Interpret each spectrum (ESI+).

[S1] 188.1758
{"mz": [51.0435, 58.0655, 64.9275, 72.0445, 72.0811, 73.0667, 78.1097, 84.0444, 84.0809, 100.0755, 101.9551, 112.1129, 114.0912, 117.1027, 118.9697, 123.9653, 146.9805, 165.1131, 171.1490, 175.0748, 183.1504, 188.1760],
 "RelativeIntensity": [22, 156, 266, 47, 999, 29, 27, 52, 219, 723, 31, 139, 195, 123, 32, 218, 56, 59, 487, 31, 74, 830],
 "ann": ["", "C3H8N+ loss of C6H14N2O", "", "C3H6NO+ loss of C6H16N2", "C4H10N+ loss of C5H12N2O", "", "", "", "C5H10N+ loss of C4H12N2O", "C5H10NO+ loss of C4H12N2", "", "C7H14N+ loss of C2H8N2O", "C6H12NO+ loss of C3H10N2", "C5H13N2O+ loss of C4H9N", "", "", "", "", "C9H19N2O+ loss of NH3", "", "", "precursor"]}
Tentative: N1-Acetylspermidine (C9H21N3O, [M+H]+), N(CCCCN)CCCNC(C)=O, or a close isomer. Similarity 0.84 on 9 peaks. Eluted at 13.9 min.

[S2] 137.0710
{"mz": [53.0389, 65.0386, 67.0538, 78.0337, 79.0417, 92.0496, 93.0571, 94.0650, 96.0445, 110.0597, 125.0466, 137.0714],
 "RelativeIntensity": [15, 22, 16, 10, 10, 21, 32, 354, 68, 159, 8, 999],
 "ann": ["C4H5+ loss of C3H4N2O", "C5H5+ loss of C2H4N2O", "C5H7+ loss of C2H2N2O", "C5H4N+ loss of C2H5NO", "", "C6H6N+ loss of CH3NO", "", "C6H8N+ loss of HNCO", "C5H6NO+ loss of C2H3N", "C6H8NO+ loss of HCN", "", "precursor"]}
C7H9N2O, seen as [M]+. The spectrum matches 1-Methylnicotinamide, C[n+]1cccc(C(N)=O)c1 (MSI level 2). Compound class: Organoheterocyclic compounds / Pyridines and derivatives. Eluted at 22.4 min.

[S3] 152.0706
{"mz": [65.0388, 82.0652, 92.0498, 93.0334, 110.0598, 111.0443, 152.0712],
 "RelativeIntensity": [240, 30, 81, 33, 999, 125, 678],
 "ann": ["C5H5+ loss of C3H5NO2", "C5H8N+ loss of C3H2O2", "C6H6N+ loss of C2H4O2", "C6H5O+ loss of C2H5NO", "C6H8NO+ loss of C2H2O", "C6H7O2+ loss of C2H3N", "precursor"]}
[M+H]+, C8H9NO2, CC(=O)Nc1ccccc1O, 2-Acetamidophenol [level 2] Alternative with the same formula: Acetaminophen (CC(=O)Nc1ccc(O)cc1). Eluted at 22.4 min.

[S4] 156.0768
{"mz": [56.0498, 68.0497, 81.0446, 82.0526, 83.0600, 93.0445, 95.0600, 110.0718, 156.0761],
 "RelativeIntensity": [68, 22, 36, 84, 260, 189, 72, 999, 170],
 "ann": ["C3H6N+ loss of C3H4N2O2", "C4H6N+ loss of C2H4N2O2", "C4H5N2+ from *Cc1c[nH]cn1", "", "C4H7N2+ from *Cc1c[nH]cn1", "C5H5N2+ loss of CH5NO2", "C5H7N2+ loss of CH3NO2", "C5H8N3+ histidine immonium", "precursor"]}
Level 2: histidine | C6H9N3O2 | [M+H]+ | NC(Cc1c[nH]cn1)C(=O)O. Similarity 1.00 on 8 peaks. Eluted at 12.8 min.

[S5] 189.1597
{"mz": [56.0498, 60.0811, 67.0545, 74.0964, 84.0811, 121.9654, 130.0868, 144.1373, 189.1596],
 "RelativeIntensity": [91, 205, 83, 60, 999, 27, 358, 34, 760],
 "ann": ["C3H6N+ loss of C6H15NO2", "C3H10N+ protonated trimethylamine", "C5H7+ loss of C4H14N2O2", "", "C5H10N+ loss of C4H11NO2", "", "C6H12NO2+ loss of C3H9N", "", "precursor"]}
Level 2: Nepsilon,nepsilon,nepsilon-trimethyllysine | C9H20N2O2 | [M+H]+ | NC(CCCC[N+](C)(C)C)C(=O)[O-]. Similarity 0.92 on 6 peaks. Eluted at 16.4 min.

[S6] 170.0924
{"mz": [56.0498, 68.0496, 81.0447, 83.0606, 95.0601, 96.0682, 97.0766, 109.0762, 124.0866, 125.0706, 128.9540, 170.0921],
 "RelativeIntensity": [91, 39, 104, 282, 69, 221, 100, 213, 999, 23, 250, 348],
 "ann": ["C3H6N+ loss of C4H6N2O2", "C4H6N+ loss of C3H6N2O2", "C4H5N2+ loss of C3H7NO2", "C4H7N2+ loss of C3H5NO2", "C5H7N2+ loss of C2H5NO2", "", "C5H9N2+ loss of C2H3NO2", "C6H9N2+ loss of CH3NO2", "C6H10N3+ loss of CH2O2", "C6H9N2O+ loss of CH3NO", "", "precursor"]}
[M+H]+, C7H11N3O2, c1ncn(C)c1CC(N)C(=O)O, 3-methylhistidine [level 2] Ambiguous: alpha-Methylhistidine (CC(N)(Cc1c[nH]cn1)C(=O)O) fits too. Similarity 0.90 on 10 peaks. Eluted at 12.9 min.

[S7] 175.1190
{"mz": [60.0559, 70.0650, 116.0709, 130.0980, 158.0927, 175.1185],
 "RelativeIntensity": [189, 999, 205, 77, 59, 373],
 "ann": ["", "C4H8N+ loss of C2H7N3O2", "C5H10NO2+ from *CCCC(N)C(=O)O", "C5H12N3O+ loss of CH3NO", "C6H12N3O2+ loss of NH3", "precursor"]}
Putatively Arginine (C6H14N4O2, [M+H]+): C(=O)(O)C(N)CCCNC(=N)N. Eluted at 19.3 min.

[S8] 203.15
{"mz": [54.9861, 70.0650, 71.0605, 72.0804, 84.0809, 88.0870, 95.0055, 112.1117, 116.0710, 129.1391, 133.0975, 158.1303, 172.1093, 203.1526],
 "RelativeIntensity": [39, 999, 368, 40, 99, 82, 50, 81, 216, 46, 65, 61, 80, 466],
 "ann": ["", "C4H8N+ loss of C4H11N3O2", "C3H7N2+ loss of C5H12N2O2", "C4H10N+ loss of C4H9N3O2", "", "C3H10N3+ loss of C5H9NO2", "", "", "C5H10NO2+ loss of C3H9N3", "", "", "", "", "precursor"]}
C8H18N4O2, seen as [M+H]+. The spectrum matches Symmetric dimethylarginine, N(C)C(=NC)NCCCC(N)C(=O)O (MSI level 2). Could also be N,N-dimethylarginine (CN(C)C(=N)NCCCC(N)C(=O)O). Belongs to Organic acids and derivatives / Carboxylic acids and derivatives. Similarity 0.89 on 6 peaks. Eluted at 15.7 min.

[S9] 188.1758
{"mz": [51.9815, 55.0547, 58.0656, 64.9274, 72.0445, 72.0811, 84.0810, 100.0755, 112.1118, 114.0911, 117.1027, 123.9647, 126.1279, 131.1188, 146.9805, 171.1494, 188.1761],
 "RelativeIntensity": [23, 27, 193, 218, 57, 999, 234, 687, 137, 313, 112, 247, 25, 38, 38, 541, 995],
 "ann": ["", "", "C3H8N+ loss of C6H14N2O", "", "C3H6NO+ loss of C6H16N2", "C4H10N+ from *CCCCN", "C5H10N+ loss of C4H12N2O", "C5H10NO+ from *CCCNC(C)=O", "C7H14N+ loss of C2H8N2O", "C6H12NO+ loss of C3H10N2", "C5H13N2O+ from *NCCCNC(C)=O", "", "", "C6H15N2O+ from *CNCCCNC(C)=O", "", "C9H19N2O+ loss of NH3", "precursor"]}
Level 2: N1-Acetylspermidine | C9H21N3O | [M+H]+ | CC(=O)NCCCNCCCCN. Belongs to Organic acids and derivatives > Carboximidic acids and derivatives. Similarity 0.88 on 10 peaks. Eluted at 13.1 min.

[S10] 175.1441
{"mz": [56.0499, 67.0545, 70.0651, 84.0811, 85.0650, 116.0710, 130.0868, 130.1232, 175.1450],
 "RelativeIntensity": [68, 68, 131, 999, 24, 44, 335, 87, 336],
 "ann": ["C3H6N+ loss of C5H13NO2", "C5H7+ loss of C3H12N2O2", "", "C5H10N+ loss of C3H9NO2", "C5H9O+ loss of C3H10N2O", "", "C6H12NO2+ loss of C2H7N", "C7H16NO+ loss of CH3NO", "precursor"]}
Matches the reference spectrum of N6,N6-Dimethyllysine. Formula C8H18N2O2, ion [M+H]+, structure C(N)(CCCCN(C)C)C(=O)O. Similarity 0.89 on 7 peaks. Eluted at 16.0 min.

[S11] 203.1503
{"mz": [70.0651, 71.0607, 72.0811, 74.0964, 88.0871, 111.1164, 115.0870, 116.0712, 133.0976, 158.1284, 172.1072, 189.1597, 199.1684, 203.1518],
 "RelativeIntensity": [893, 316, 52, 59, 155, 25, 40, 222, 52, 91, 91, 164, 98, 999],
 "ann": ["C4H8N+ loss of C4H11N3O2", "C3H7N2+ loss of C5H12N2O2", "C4H10N+ loss of C4H9N3O2", "", "C3H10N3+ loss of C5H9NO2", "", "C5H11N2O+ loss of C3H8N2O", "C5H10NO2+ loss of C3H9N3", "C5H13N2O2+ loss of C3H6N2", "C7H16N3O+ loss of CH3NO", "C7H14N3O2+ loss of CH5N", "", "", "precursor"]}
Symmetric dimethylarginine, C8H18N4O2, [M+H]+, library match (level 2). SMILES CN=C(NC)NCCCC(N)C(=O)O Ambiguous: N,N-dimethylarginine (CN(C)C(=N)NCCCC(N)C(=O)O) fits too. Belongs to Carboxylic acids and derivatives. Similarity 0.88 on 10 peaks. Eluted at 16.5 min.

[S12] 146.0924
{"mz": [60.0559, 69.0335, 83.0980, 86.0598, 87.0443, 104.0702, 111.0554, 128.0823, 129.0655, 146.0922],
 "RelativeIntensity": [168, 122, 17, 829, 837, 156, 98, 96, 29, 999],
 "ann": ["", "C4H5O+ loss of CH7N3O", "", "C4H8NO+ loss of CH4N2O", "C4H7O2+ from *CCCC(=O)O", "C4H10NO2+ loss of CH2N2", "C5H7N2O+ loss of H2O + NH3", "C5H10N3O+ loss of H2O", "C5H9N2O2+ loss of NH3", "precursor"]}
C5H11N3O2, seen as [M+H]+. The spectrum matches 4-guanidinobutanoic acid, N=C(N)NCCCC(=O)O (MSI level 2). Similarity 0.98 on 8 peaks. Eluted at 12.5 min.

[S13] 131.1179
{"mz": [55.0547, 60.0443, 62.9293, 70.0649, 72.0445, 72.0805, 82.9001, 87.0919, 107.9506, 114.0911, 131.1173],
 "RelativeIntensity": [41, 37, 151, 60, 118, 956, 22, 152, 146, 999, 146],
 "ann": ["C4H7+ loss of C2H8N2O", "C2H6NO+ loss of C4H9N", "", "", "C3H6NO+ loss of C3H9N", "C4H10N+ from *CCCCN", "", "", "", "C6H12NO+ loss of NH3", "precursor"]}
[M+H]+ of N-acetylputrescine (C6H14N2O); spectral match. CC(=O)NCCCCN. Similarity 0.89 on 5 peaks. Eluted at 17.3 min.

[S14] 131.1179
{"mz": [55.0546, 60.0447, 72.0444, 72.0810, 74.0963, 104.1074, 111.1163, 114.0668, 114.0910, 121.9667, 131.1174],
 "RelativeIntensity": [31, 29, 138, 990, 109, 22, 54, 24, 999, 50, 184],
 "ann": ["C4H7+ loss of C2H8N2O", "C2H6NO+ loss of C4H9N", "C3H6NO+ loss of C3H9N", "C4H10N+ from *CCCCN", "", "", "", "", "C6H12NO+ loss of NH3", "", "precursor"]}
N-acetylputrescine, C6H14N2O, [M+H]+, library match (level 2). SMILES CC(=O)NCCCCN. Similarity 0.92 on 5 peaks. Eluted at 16.8 min.

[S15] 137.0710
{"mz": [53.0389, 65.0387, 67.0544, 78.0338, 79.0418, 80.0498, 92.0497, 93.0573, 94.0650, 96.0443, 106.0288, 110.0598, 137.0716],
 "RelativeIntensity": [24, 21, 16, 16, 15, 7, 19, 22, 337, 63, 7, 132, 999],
 "ann": ["C4H5+ loss of C3H4N2O", "C5H5+ loss of C2H4N2O", "C5H7+ loss of C2H2N2O", "C5H4N+ loss of C2H5NO", "", "C5H6N+ loss of C2H3NO", "C6H6N+ loss of CH3NO", "", "C6H8N+ loss of HNCO", "C5H6NO+ loss of C2H3N", "C6H4NO+ loss of CH5N", "C6H8NO+ loss of HCN", "precursor"]}
[M]+ of 1-Methylnicotinamide (C7H9N2O); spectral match. C[n+]1cccc(C(N)=O)c1. Compound class: Pyridines and derivatives. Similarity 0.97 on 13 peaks. Eluted at 21.9 min.

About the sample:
Sample origin: Homo sapiens
MS platform: Q Exactive
Preparation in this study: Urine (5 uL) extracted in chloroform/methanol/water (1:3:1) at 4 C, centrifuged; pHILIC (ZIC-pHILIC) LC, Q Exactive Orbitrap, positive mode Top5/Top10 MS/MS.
Run details: material: urine; method: pHILIC, Q Exactive, positive mode MS/MS; smoking: NonSmoker; clinical group: resistant hypertension patients; extract: chloroform/methanol/water (1:3:1)
Title: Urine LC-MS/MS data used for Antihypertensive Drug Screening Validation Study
